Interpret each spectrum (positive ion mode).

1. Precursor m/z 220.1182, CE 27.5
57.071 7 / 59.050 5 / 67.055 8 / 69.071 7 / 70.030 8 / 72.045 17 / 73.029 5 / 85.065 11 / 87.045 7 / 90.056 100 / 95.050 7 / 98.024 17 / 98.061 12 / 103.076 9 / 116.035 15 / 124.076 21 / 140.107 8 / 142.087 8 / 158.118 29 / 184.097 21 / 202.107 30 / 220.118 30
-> pantothenic acid, C9H17NO5, [M+H]+, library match (level 2). SMILES CC(C)(CO)C(O)C(=O)NCCC(=O)O.
Peaks:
220.118 C9H18NO5+ precursor
202.107 C9H16NO4+ loss of H2O
184.097 C9H14NO3+ loss of 2 H2O
142.087 C7H12NO2+ loss of C2H6O3
124.076 C7H10NO+ loss of C2H8O4
116.035 C4H6NO3+ from *C(=O)NCCC(=O)O
103.076 C5H11O2+ from *C(O)C(C)(C)CO
98.024 C4H4NO2+ loss of C5H14O3
95.050 C6H7O+ loss of C3H11NO4
90.056 C3H8NO2+ loss of C6H10O3
85.065 C5H9O+ loss of C4H9NO4
73.029 C3H5O2+ loss of C6H13NO3
72.045 C3H6NO+ loss of C6H12O4
70.030 C3H4NO+ loss of C6H14O4
69.071 C5H9+ loss of C4H9NO5
67.055 C5H7+ loss of C4H11NO5
59.050 C3H7O+ loss of C6H11NO4
57.071 C4H9+ loss of C5H9NO5

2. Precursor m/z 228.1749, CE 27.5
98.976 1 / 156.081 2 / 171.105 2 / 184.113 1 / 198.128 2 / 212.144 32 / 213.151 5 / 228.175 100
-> C16H22N+; most likely C16H21N as [M+H]+. No structure assigned. Confidence 0.94.
Peaks:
228.175 C16H22N+ precursor
213.151 C15H19N+•
212.144 C15H18N+ loss of CH4
198.128 C14H16N+ loss of C2H6
184.113 C13H14N+ loss of C3H8
156.081 C11H10N+ loss of C5H12

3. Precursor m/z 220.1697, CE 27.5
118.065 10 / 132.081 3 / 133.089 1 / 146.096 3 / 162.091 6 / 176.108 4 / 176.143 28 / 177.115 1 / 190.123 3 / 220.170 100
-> C14H22NO+; most likely C14H21NO as [M+H]+. No structure assigned. Confidence 0.98.
Chance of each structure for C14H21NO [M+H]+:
4-(4-butylphenyl)morpholine, CCCCc1ccc(N2CCOCC2)cc1: 14%
4-[4-(2-methylpropyl)phenyl]morpholine, CC(C)Cc1ccc(N2CCOCC2)cc1: 5%
4-[3-(2-methylpropyl)phenyl]morpholine, CC(C)Cc1cccc(N2CCOCC2)c1: 4%
not listed: 77%
Peaks:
220.170 C14H22NO+ precursor
190.123 C12H16NO+ loss of C2H6
176.143 C12H18N+ loss of C2H4O
176.108 C11H14NO+ loss of C3H8
162.091 C10H12NO+ loss of C4H10
146.096 C10H12N+ loss of C4H10O
132.081 C9H10N+ loss of C5H12O
118.065 C8H8N+ loss of C6H14O

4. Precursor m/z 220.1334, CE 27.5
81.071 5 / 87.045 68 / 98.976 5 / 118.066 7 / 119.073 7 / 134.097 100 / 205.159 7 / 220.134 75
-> Composition C13H18NO2+; not identified further. Confidence 0.97.
Peaks:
220.134 C13H18NO2+ precursor
134.097 C9H12N+ loss of C4H6O2
118.066 C8H8N+ loss of C5H10O2
87.045 C4H7O2+ loss of C9H11N
81.071 C6H9+ loss of C7H9NO2

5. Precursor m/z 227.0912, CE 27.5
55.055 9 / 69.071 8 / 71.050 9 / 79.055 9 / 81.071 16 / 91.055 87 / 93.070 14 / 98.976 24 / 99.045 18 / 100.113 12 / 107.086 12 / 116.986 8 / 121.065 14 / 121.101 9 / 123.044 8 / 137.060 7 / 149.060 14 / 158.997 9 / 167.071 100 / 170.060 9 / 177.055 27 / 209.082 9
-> C11H15O5+; most likely C11H14O5 as [M+H]+. No structure assigned. Confidence 1.00.
Chance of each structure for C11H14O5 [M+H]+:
Genipin, COC(=O)C1=COC(O)C2C(CO)=CCC12: 17%
not listed: 83%
Peaks:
177.055 C10H9O3+ loss of CH6O2
167.071 C9H11O3+ loss of C2H4O2
149.060 C9H9O2+ loss of C2H6O3
137.060 C8H9O2+ loss of C3H6O3
123.044 C7H7O2+ loss of C4H8O3
121.101 C9H13+ loss of C2H2O5
121.065 C8H9O+ loss of C3H6O4
107.086 C8H11+ loss of C3H4O5
99.045 C5H7O2+ loss of C6H8O3
93.070 C7H9+ loss of C4H6O5
91.055 C7H7+ loss of C4H8O5
81.071 C6H9+ loss of C5H6O5
79.055 C6H7+ loss of C5H8O5
71.050 C4H7O+ loss of C7H8O4
69.071 C5H9+ loss of C6H6O5
55.055 C4H7+ loss of C7H8O5

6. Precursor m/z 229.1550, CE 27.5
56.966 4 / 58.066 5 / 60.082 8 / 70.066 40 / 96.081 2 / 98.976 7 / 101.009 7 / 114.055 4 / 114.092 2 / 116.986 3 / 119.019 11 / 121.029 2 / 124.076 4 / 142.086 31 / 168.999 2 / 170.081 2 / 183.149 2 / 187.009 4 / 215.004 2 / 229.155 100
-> Composition C11H21N2O3+; not identified further. Confidence 1.00.
Chance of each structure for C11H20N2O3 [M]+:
Tmap, CC(C(=O)N1CCCC1C(=O)[O-])[N+](C)(C)C: 30%
not listed: 70%
Peaks:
229.155 C11H21N2O3+ precursor
183.149 C10H19N2O+ loss of CH2O2
170.081 C8H12NO3+ loss of C3H9N
142.086 C7H12NO2+ loss of C4H9NO
124.076 C7H10NO+ loss of C4H11NO2
121.029 C7H5O2+ loss of C4H16N2O
114.092 C6H12NO+ loss of C5H9NO2
114.055 C5H8NO2+ loss of C6H13NO
96.081 C6H10N+ loss of C5H11NO3
70.066 C4H8N+ loss of C7H13NO3
60.082 C3H10N+ loss of C8H11NO3
58.066 C3H8N+ loss of C8H13NO3

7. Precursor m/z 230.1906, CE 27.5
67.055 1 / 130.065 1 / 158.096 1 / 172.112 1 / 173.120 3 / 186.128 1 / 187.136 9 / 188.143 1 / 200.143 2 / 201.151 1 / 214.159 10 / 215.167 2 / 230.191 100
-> Composition C16H24N+; not identified further. Confidence 1.00.
Peaks:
230.191 C16H24N+ precursor
215.167 C15H21N+•
214.159 C15H20N+ loss of CH4
200.143 C14H18N+ loss of C2H6
188.143 C13H18N+ loss of C3H6
187.136 C13H17N+•
186.128 C13H16N+ loss of C3H8
173.120 C12H15N+•
172.112 C12H14N+ loss of C4H10
158.096 C11H12N+ loss of C5H12
130.065 C9H8N+ loss of C7H16
67.055 C5H7+ loss of C11H17N

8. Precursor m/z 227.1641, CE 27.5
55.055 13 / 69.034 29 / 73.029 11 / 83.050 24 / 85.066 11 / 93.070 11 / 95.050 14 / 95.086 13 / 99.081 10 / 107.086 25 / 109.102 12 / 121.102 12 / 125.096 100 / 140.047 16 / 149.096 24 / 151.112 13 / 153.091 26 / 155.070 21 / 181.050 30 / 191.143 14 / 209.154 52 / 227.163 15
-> C13H23O3+; most likely C13H22O3 as [M+H]+. No structure assigned. Confidence 0.95.
Peaks:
227.163 C13H23O3+ precursor
209.154 C13H21O2+ loss of H2O
191.143 C13H19O+ loss of 2 H2O
155.070 C8H11O3+ loss of C5H12
153.091 C9H13O2+ loss of C4H10O
151.112 C10H15O+ loss of C3H8O2
149.096 C10H13O+ loss of C3H10O2
125.096 C8H13O+ loss of C5H10O2
121.102 C9H13+ loss of C4H10O3
109.102 C8H13+ loss of C5H10O3
107.086 C8H11+ loss of C5H12O3
99.081 C6H11O+ loss of C7H12O2
95.086 C7H11+ loss of C6H12O3
95.050 C6H7O+ loss of C7H16O2
93.070 C7H9+ loss of C6H14O3
85.066 C5H9O+ loss of C8H14O2
83.050 C5H7O+ loss of C8H16O2
73.029 C3H5O2+ loss of C10H18O
69.034 C4H5O+ loss of C9H18O2
55.055 C4H7+ loss of C9H16O3

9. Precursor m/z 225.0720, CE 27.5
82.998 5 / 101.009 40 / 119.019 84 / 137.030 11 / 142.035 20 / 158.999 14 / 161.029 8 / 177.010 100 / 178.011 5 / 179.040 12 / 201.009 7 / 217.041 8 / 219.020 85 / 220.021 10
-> No confident match or formula.

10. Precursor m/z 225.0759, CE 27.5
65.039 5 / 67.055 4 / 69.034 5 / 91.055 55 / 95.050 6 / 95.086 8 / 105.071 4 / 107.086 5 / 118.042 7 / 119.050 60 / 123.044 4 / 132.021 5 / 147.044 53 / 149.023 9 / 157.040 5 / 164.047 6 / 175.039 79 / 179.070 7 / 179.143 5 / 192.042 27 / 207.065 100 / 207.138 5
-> Sinapic acid, C11H12O5, [M+H]+, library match (level 2). SMILES COc1cc(C=CC(=O)O)cc(OC)c1O Isomers are not excluded.
Peaks:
207.065 C11H11O4+ loss of H2O
192.042 C10H8O4+•
179.070 C10H11O3+ loss of CH2O2
175.039 C10H7O3+ loss of CH6O2
149.023 C8H5O3+ loss of C3H8O2
147.044 C9H7O2+ coumaroyl acylium
123.044 C7H7O2+ loss of C4H6O3
119.050 C8H7O+ loss of C3H6O4
95.050 C6H7O+ loss of C5H6O4
91.055 C7H7+ benzyl/tropylium
65.039 C5H5+ loss of C6H8O5

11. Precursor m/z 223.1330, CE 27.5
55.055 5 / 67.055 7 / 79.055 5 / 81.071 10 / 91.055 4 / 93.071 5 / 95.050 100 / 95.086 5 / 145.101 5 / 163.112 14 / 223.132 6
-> Composition C13H19O3+; not identified further. Confidence 0.99.
Peaks:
223.132 C13H19O3+ precursor
163.112 C11H15O+ loss of C2H4O2
145.101 C11H13+ loss of C2H6O3
95.086 C7H11+ loss of C6H8O3
95.050 C6H7O+ loss of C7H12O2
93.071 C7H9+ loss of C6H10O3
91.055 C7H7+ loss of C6H12O3
81.071 C6H9+ loss of C7H10O3
79.055 C6H7+ loss of C7H12O3
67.055 C5H7+ loss of C8H12O3
55.055 C4H7+ loss of C9H12O3

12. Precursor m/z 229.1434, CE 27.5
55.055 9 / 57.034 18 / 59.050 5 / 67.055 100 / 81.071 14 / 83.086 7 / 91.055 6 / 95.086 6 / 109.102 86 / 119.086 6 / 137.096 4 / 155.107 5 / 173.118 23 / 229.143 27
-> C12H21O4+; most likely C12H20O4 as [M+H]+. No structure assigned. Confidence 0.95.
Peaks:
229.143 C12H21O4+ precursor
173.118 C9H17O3+ loss of C3H4O
155.107 C9H15O2+ loss of C3H6O2
137.096 C9H13O+ loss of C3H8O3
119.086 C9H11+ loss of C3H10O4
109.102 C8H13+ loss of C4H8O4
95.086 C7H11+ loss of C5H10O4
91.055 C7H7+ loss of C5H14O4
83.086 C6H11+ loss of C6H10O4
81.071 C6H9+ loss of C6H12O4
67.055 C5H7+ loss of C7H14O4
59.050 C3H7O+ loss of C9H14O3
57.034 C3H5O+ loss of C9H16O3
55.055 C4H7+ loss of C8H14O4

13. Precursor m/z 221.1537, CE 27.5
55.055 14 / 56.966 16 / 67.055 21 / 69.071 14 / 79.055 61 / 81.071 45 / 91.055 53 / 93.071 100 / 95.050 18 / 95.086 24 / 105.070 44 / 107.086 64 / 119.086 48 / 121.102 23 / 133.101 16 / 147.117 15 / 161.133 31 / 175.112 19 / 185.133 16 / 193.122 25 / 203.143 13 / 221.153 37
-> Composition C14H21O2+; not identified further. Confidence 1.00.
Peaks:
221.153 C14H21O2+ precursor
203.143 C14H19O+ loss of H2O
193.122 C12H17O2+ loss of C2H4
185.133 C14H17+ loss of 2 H2O
175.112 C12H15O+ loss of C2H6O
161.133 C12H17+ loss of C2H4O2
147.117 C11H15+ loss of C3H6O2
133.101 C10H13+ loss of C4H8O2
121.102 C9H13+ loss of C5H8O2
119.086 C9H11+ loss of C5H10O2
107.086 C8H11+ loss of C6H10O2
105.070 C8H9+ loss of C6H12O2
95.086 C7H11+ loss of C7H10O2
95.050 C6H7O+ loss of C8H14O
93.071 C7H9+ loss of C7H12O2
91.055 C7H7+ loss of C7H14O2
81.071 C6H9+ loss of C8H12O2
79.055 C6H7+ loss of C8H14O2
69.071 C5H9+ loss of C9H12O2
67.055 C5H7+ loss of C9H14O2
55.055 C4H7+ loss of C10H14O2

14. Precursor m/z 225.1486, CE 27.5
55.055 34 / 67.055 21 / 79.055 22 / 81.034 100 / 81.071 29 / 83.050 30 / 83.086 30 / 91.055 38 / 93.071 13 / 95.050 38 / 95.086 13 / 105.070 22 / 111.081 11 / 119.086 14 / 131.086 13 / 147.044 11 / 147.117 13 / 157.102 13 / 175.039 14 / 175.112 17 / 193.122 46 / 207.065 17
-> C13H21O3+; most likely C13H20O3 as [M+H]+. No structure assigned. Confidence 0.96.
Chance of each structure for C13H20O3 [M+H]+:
methyl 8-(furan-2-yl)octanoate, COC(=O)CCCCCCCc1ccco1: 46%
1-(furan-2-yl)-6-methoxy-6-methylheptan-3-one, COC(C)(C)CCC(=O)CCc1ccco1: 4%
not listed: 50%
Peaks:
193.122 C12H17O2+ loss of CH4O
175.112 C12H15O+ loss of CH6O2
157.102 C12H13+ loss of CH8O3
147.117 C11H15+ loss of C2H6O3
131.086 C10H11+ loss of C3H10O3
119.086 C9H11+ loss of C4H10O3
111.081 C7H11O+ loss of C6H10O2
105.070 C8H9+ loss of C5H12O3
95.086 C7H11+ loss of C6H10O3
95.050 C6H7O+ loss of C7H14O2
93.071 C7H9+ loss of C6H12O3
91.055 C7H7+ loss of C6H14O3
83.086 C6H11+ loss of C7H10O3
83.050 C5H7O+ loss of C8H14O2
81.071 C6H9+ loss of C7H12O3
81.034 C5H5O+ loss of C8H16O2
79.055 C6H7+ loss of C7H14O3
67.055 C5H7+ loss of C8H14O3
55.055 C4H7+ loss of C9H14O3

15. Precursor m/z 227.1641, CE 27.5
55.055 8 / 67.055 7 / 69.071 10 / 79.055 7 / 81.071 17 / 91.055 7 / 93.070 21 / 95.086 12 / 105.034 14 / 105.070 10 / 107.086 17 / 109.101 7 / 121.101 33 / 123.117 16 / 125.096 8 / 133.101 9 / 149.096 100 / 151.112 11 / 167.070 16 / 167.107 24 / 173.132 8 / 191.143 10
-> Composition C13H23O3+; not identified further. Confidence 1.00.
Peaks:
191.143 C13H19O+ loss of 2 H2O
167.107 C10H15O2+ loss of C3H8O
151.112 C10H15O+ loss of C3H8O2
149.096 C10H13O+ loss of C3H10O2
133.101 C10H13+ loss of C3H10O3
125.096 C8H13O+ loss of C5H10O2
123.117 C9H15+ loss of C4H8O3
121.101 C9H13+ loss of C4H10O3
109.101 C8H13+ loss of C5H10O3
107.086 C8H11+ loss of C5H12O3
105.070 C8H9+ loss of C5H14O3
105.034 C7H5O+ loss of C6H18O2
95.086 C7H11+ loss of C6H12O3
93.070 C7H9+ loss of C6H14O3
91.055 C7H7+ loss of C6H16O3
81.071 C6H9+ loss of C7H14O3
79.055 C6H7+ loss of C7H16O3
69.071 C5H9+ loss of C8H14O3
67.055 C5H7+ loss of C8H16O3
55.055 C4H7+ loss of C9H16O3

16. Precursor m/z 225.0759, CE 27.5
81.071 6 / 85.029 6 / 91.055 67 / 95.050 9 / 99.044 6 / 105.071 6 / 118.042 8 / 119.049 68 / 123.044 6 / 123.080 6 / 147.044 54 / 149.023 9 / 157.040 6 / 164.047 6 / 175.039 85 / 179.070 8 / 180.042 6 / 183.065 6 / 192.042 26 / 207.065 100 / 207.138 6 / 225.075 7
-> Putatively Sinapic acid (C11H12O5, [M+H]+): COc1cc(C=CC(=O)O)cc(OC)c1O Stereochemistry is not determined.
Peaks:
225.075 C11H13O5+ precursor
207.065 C11H11O4+ loss of H2O
192.042 C10H8O4+•
183.065 C9H11O4+ loss of C2H2O
179.070 C10H11O3+ loss of CH2O2
175.039 C10H7O3+ loss of CH6O2
149.023 C8H5O3+ loss of C3H8O2
147.044 C9H7O2+ coumaroyl acylium
123.044 C7H7O2+ loss of C4H6O3
119.049 C8H7O+ loss of C3H6O4
95.050 C6H7O+ loss of C5H6O4
91.055 C7H7+ benzyl/tropylium

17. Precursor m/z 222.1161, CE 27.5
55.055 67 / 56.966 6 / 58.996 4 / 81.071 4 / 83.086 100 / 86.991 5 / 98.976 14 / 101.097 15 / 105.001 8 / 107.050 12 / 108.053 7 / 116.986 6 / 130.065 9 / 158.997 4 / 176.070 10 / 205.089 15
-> Composition C9H20NO3S+; not identified further. Confidence 0.95.
Peaks:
205.089 C9H17O3S+ loss of NH3
107.050 C7H7O+ loss of C2H13NO2S
105.001 C3H5O2S+ loss of C6H15NO
101.097 C6H13O+ loss of C3H7NO2S
86.991 C3H3OS+ loss of C6H17NO2
83.086 C6H11+ loss of C3H9NO3S
81.071 C6H9+ loss of C3H11NO3S
58.996 C2H3S+ loss of C7H17NO3
55.055 C4H7+ loss of C5H13NO3S

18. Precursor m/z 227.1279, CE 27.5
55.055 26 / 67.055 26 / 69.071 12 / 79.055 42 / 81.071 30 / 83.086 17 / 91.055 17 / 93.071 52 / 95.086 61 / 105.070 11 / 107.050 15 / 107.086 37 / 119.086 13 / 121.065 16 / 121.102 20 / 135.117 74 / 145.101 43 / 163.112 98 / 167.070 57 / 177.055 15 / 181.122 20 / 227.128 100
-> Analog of Dihydroactinidiolide (CC1(C)CCCC2(C)OC(=O)C=C12); mass difference +46.0055, +CH2O2. 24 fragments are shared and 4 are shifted. Ion C12H19O4+, neutral C12H18O4. Treat the relationship as a lead only.
Peaks:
227.128 C12H19O4+ precursor
181.122 C11H17O2+ loss of CH2O2
167.070 C9H11O3+ loss of C3H8O
163.112 C11H15O+ loss of CH2O2 + H2O
145.101 C11H13+ loss of CH6O4
135.117 C10H15+ loss of C2H4O4
121.102 C9H13+ loss of C3H6O4
121.065 C8H9O+ loss of C4H10O3
119.086 C9H11+ loss of C3H8O4
107.086 C8H11+ loss of C4H8O4
107.050 C7H7O+ loss of C5H12O3
105.070 C8H9+ loss of C4H10O4
95.086 C7H11+ loss of C5H8O4
93.071 C7H9+ loss of C5H10O4
91.055 C7H7+ loss of C5H12O4
81.071 C6H9+ loss of C6H10O4
79.055 C6H7+ loss of C6H12O4
69.071 C5H9+ loss of C7H10O4
67.055 C5H7+ loss of C7H12O4
55.055 C4H7+ loss of C8H12O4

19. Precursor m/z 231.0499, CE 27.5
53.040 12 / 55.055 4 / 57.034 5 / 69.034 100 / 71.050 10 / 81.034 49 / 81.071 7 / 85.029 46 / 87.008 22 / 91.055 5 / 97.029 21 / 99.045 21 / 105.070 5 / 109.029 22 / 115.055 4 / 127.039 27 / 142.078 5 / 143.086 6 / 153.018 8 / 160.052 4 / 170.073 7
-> Composition C9H11O7+; not identified further. Confidence 0.99.
Chance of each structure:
O=C(O)CC(=O)OCC1OC(O)C(O)C(O)C1O as [M+H-2H2O]+: 44%
O=C1CC(=O)OC2C(O)C(O)OC(CO1)C2O as [M+H-H2O]+: 5%
not listed: 51%
Peaks:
153.018 C7H5O4+ loss of C2H6O3
127.039 C6H7O3+ loss of C3H4O4
109.029 C6H5O2+ loss of C3H6O5
99.045 C5H7O2+ loss of C4H4O5
97.029 C5H5O2+ loss of C4H6O5
91.055 C7H7+ loss of C2H4O7
87.008 C3H3O3+ loss of C6H8O4
85.029 C4H5O2+ loss of C5H6O5
81.071 C6H9+ loss of C3H2O7
81.034 C5H5O+ loss of C4H6O6
71.050 C4H7O+ loss of C5H4O6
69.034 C4H5O+ loss of C5H6O6
57.034 C3H5O+ loss of C6H6O6
55.055 C4H7+ loss of C5H4O7
53.040 C4H5+ loss of C5H6O7

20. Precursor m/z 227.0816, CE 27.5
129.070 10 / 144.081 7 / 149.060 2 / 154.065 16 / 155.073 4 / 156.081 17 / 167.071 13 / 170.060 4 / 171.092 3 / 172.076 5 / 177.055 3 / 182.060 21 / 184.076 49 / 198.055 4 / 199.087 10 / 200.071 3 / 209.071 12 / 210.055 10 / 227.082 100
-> Ion C13H11N2O2+; neutral C13H10N2O2, RDBE 10; structure open.
Peaks:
227.082 C13H11N2O2+ precursor
210.055 C13H8NO2+ loss of NH3
209.071 C13H9N2O+ loss of H2O
200.071 C12H10NO2+ loss of HCN
199.087 C12H11N2O+ loss of CO
198.055 C12H8NO2+ loss of CH3N
184.076 C12H10NO+ loss of HNCO
182.060 C12H8NO+ loss of CH3NO
172.076 C11H10NO+ loss of C2HNO
171.092 C11H11N2+ loss of C2O2
170.060 C11H8NO+ loss of C2H3NO
156.081 C11H10N+ loss of C2HNO2
154.065 C11H8N+ loss of C2H3NO2
149.060 C9H9O2+ loss of C4H2N2
144.081 C10H10N+ loss of C3HNO2
129.070 C10H9+ loss of C3H2N2O2

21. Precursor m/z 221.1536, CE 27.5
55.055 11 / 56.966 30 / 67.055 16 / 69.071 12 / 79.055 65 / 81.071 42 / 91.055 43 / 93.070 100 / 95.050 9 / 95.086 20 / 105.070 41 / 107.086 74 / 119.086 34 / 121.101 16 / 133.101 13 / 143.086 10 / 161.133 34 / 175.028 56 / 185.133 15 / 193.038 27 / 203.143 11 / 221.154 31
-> Composition C14H21O2+; not identified further. Confidence 0.99.
Peaks:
221.154 C14H21O2+ precursor
203.143 C14H19O+ loss of H2O
185.133 C14H17+ loss of 2 H2O
161.133 C12H17+ loss of C2H4O2
143.086 C11H11+ loss of C3H10O2
133.101 C10H13+ loss of C4H8O2
121.101 C9H13+ loss of C5H8O2
119.086 C9H11+ loss of C5H10O2
107.086 C8H11+ loss of C6H10O2
105.070 C8H9+ loss of C6H12O2
95.086 C7H11+ loss of C7H10O2
95.050 C6H7O+ loss of C8H14O
93.070 C7H9+ loss of C7H12O2
91.055 C7H7+ loss of C7H14O2
81.071 C6H9+ loss of C8H12O2
79.055 C6H7+ loss of C8H14O2
69.071 C5H9+ loss of C9H12O2
67.055 C5H7+ loss of C9H14O2
55.055 C4H7+ loss of C10H14O2

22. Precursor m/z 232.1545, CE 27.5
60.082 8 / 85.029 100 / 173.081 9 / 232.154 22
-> C11H22NO4, seen as [M]+: CAR 4:0.
Peaks:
232.154 C11H22NO4+ precursor
173.081 C8H13O4+ loss of C3H9N
85.029 C4H5O2+ loss of C7H17NO2
60.082 C3H10N+ loss of C8H12O4

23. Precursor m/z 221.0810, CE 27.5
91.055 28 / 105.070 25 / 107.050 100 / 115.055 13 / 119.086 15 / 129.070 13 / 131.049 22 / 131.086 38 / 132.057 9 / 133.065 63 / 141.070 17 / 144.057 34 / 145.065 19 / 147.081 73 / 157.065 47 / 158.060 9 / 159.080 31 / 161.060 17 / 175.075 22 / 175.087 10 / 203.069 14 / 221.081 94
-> Composition C12H13O4+; not identified further. Confidence 1.00.
Peaks:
221.081 C12H13O4+ precursor
175.075 C11H11O2+ loss of CH2O2
161.060 C10H9O2+ loss of C2H4O2
159.080 C11H11O+ loss of CH2O3
157.065 C11H9O+ loss of CH2O2 + H2O
147.081 C10H11O+ loss of C2H2O3
145.065 C10H9O+ loss of C2H4O3
144.057 C10H8O+•
141.070 C11H9+ loss of CH4O4
133.065 C9H9O+ loss of C3H4O3
131.086 C10H11+ loss of C2H2O4
131.049 C9H7O+ loss of C3H6O3
129.070 C10H9+ loss of C2H4O4
119.086 C9H11+ loss of C3H2O4
115.055 C9H7+ loss of C3H6O4
107.050 C7H7O+ loss of C5H6O3
105.070 C8H9+ loss of C4H4O4
91.055 C7H7+ loss of C5H6O4

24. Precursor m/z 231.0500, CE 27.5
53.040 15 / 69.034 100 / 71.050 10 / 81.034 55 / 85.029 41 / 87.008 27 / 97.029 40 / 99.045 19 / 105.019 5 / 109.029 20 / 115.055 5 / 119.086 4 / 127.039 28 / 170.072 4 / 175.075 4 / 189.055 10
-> Composition C9H11O7+; not identified further. Confidence 0.99.
Chance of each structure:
O=C(O)CC(=O)OCC1OC(O)C(O)C(O)C1O as [M+H-2H2O]+: 44%
O=C1CC(=O)OC2C(O)C(O)OC(CO1)C2O as [M+H-H2O]+: 5%
not listed: 51%
Peaks:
127.039 C6H7O3+ loss of C3H4O4
109.029 C6H5O2+ loss of C3H6O5
105.019 C3H5O4+ loss of C6H6O3
99.045 C5H7O2+ loss of C4H4O5
97.029 C5H5O2+ loss of C4H6O5
87.008 C3H3O3+ loss of C6H8O4
85.029 C4H5O2+ loss of C5H6O5
81.034 C5H5O+ loss of C4H6O6
71.050 C4H7O+ loss of C5H4O6
69.034 C4H5O+ loss of C5H6O6
53.040 C4H5+ loss of C5H6O7

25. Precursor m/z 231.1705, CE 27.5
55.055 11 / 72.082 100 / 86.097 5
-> C11H23N2O3+; most likely C11H22N2O3 as [M+H]+. No structure assigned. Class: Carboxylic acids and derivatives. Confidence 1.00.
Chance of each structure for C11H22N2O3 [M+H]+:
Valylleucine, CC(C)CC(NC(=O)C(N)C(C)C)C(=O)O: 8%
ValylIsoleucine, CCC(C)C(NC(=O)C(N)C(C)C)C(=O)O: 5%
not listed: 87%
Peaks:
86.097 C5H12N+ loss of C6H11NO3
72.082 C4H10N+ loss of C7H13NO3
55.055 C4H7+ loss of C7H16N2O3

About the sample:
Organism listed for the study: Phyllostachys edulis
MS platform: Q Exactive
Dataset: Reference metabolome of Phyllostachys edulis, several tissues, redundant spectra removed
